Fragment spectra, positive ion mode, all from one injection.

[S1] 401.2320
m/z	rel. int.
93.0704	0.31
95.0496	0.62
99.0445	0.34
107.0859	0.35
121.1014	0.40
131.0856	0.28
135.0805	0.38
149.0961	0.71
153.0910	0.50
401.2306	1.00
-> Likely formula C24H32O5 ([M+H]+, ion C24H33O5+). Observed at 546 s.
Fragment ions: 401.2306 precursor | 153.0910 C9H13O2+ | 131.0856 C10H11+ | 107.0859 C8H11+ | 99.0445 C5H7O2+ | 95.0496 C6H7O+ | 93.0704 C7H9+

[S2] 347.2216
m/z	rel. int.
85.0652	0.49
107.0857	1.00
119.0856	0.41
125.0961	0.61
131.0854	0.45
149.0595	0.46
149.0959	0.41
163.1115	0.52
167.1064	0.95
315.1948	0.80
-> Likely formula C21H30O4 ([M+H]+, ion C21H31O4+). Observed at 544 s.
Fragment ions: 315.1948 C20H27O3+ | 167.1064 C10H15O2+ | 163.1115 C11H15O+ | 149.0595 C9H9O2+ | 131.0854 C10H11+ | 125.0961 C8H13O+ | 119.0856 C9H11+ | 107.0857 C8H11+ | 85.0652 C5H9O+

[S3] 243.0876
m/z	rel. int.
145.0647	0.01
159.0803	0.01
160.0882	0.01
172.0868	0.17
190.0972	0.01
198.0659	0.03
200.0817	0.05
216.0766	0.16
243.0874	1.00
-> Neutral formula C12H10N4O2 ([M+H]+); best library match lumichrome, SMILES Cc1cc2nc3[nH]c(=O)[nH]c(=O)c3nc2cc1C. (Pteridines and derivatives). Observed at 544 s.
Fragment ions: 243.0874 precursor | 216.0766 C11H10N3O2+ | 200.0817 C11H10N3O+ | 198.0659 C11H8N3O+ | 172.0868 C10H10N3+

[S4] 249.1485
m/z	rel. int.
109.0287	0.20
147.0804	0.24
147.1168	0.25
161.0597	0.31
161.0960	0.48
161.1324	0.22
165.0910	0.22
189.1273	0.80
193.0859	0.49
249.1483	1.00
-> Composition C15H21O3+; not identified further. Observed at 544 s.
Fragment ions: 249.1483 precursor | 193.0859 C11H13O3+ | 189.1273 C13H17O+ | 165.0910 C10H13O2+ | 161.1324 C12H17+ | 161.0960 C11H13O+ | 161.0597 C10H9O2+ | 147.1168 C11H15+ | 147.0804 C10H11O+ | 109.0287 C6H5O2+

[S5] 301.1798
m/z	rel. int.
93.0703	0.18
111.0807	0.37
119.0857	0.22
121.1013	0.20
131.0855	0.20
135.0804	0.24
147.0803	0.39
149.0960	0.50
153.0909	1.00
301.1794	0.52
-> Composition C19H25O3+; not identified further. Possibly formed in the source. Observed at 545 s.
Fragment ions: 301.1794 precursor | 153.0909 C9H13O2+ | 147.0803 C10H11O+ | 131.0855 C10H11+ | 119.0857 C9H11+ | 111.0807 C7H11O+ | 93.0703 C7H9+

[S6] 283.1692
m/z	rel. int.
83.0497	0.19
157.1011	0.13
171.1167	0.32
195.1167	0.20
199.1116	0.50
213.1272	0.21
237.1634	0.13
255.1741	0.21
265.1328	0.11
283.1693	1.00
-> Composition C19H23O2+; not identified further. Observed at 544 s.
Fragment ions: 283.1693 precursor | 255.1741 C18H23O+ | 237.1634 C18H21+ | 213.1272 C15H17O+ | 199.1116 C14H15O+ | 195.1167 C15H15+ | 171.1167 C13H15+ | 157.1011 C12H13+ | 83.0497 C5H7O+

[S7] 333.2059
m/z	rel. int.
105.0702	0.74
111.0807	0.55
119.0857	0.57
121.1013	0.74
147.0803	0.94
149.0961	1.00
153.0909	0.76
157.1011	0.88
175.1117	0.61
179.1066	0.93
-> Composition C20H29O4+; not identified further. Observed at 546 s.
Fragment ions: 179.1066 C11H15O2+ | 175.1117 C12H15O+ | 157.1011 C12H13+ | 153.0909 C9H13O2+ | 147.0803 C10H11O+ | 119.0857 C9H11+ | 111.0807 C7H11O+ | 105.0702 C8H9+

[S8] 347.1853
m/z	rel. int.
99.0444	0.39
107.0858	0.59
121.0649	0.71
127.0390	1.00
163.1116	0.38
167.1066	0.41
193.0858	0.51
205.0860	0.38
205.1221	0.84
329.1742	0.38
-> Composition C20H27O5+; not identified further. Observed at 548 s.
Fragment ions: 329.1742 C20H25O4+ | 205.1221 C13H17O2+ | 205.0860 C12H13O3+ | 193.0858 C11H13O3+ | 167.1066 C10H15O2+ | 163.1116 C11H15O+ | 127.0390 C6H7O3+ | 121.0649 C8H9O+ | 107.0858 C8H11+ | 99.0444 C5H7O2+

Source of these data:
Species named by the depositors: Bacillariophyta
Acquired on: Q Exactive
Preparation in this study: Culture extracts concentrated by PPL solid-phase extraction; analysed on a Q Exactive LC-MS.
Run details: extract: PPL solid-phase extraction
Data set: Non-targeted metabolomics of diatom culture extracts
Keywords: Diatom, Exometabolome, Environmental Metabolomics
